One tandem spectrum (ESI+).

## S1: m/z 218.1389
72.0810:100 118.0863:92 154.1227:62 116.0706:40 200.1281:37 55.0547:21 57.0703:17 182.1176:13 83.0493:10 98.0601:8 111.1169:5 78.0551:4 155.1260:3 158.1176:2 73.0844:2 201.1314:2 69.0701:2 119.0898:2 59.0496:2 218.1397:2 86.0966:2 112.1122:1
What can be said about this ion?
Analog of 3-hydroxynonanoyl valine (CCCCCCC(O)CC(=O)NC(C(=O)O)C(C)C); mass difference -56.0626, -C4H8. So [M+H]+ of C10H19NO4. Reads as C4H8 fewer (shorter chain). The scaffold is a hypothesis. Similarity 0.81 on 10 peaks. RT = 1.8 min.
Fragment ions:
- 55.0547: C4H7+ (C6H13NO4 lost)
- 69.0701: C5H9+ (C5H11NO4 lost)
- 72.0810: C4H10N+ (C6H10O4 lost)
- 83.0493: C5H7O+ (C5H13NO3 lost)
- 98.0601: C5H8NO+ (C5H12O3 lost)
- 111.1169: C8H15+ (C2H5NO4 lost)
- 116.0706: C5H10NO2+ (C5H10O2 lost)
- 118.0863: C5H12NO2+ (C5H8O2 lost)
- 154.1227: C9H16NO+ (CH2O2 + H2O lost)
- 182.1176: C10H16NO2+ (2 H2O lost)
- 200.1281: C10H18NO3+ (H2O lost)
- 218.1397: C10H20NO4+ precursor

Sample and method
Source given for the study: environmental samples
MS platform: Q Exactive
Study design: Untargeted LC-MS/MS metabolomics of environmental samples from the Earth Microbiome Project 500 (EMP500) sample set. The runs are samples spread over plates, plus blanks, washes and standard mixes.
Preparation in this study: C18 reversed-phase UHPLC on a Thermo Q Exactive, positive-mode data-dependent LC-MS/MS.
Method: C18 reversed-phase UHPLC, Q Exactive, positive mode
Data set: EMP 500 Metabolomics
Repository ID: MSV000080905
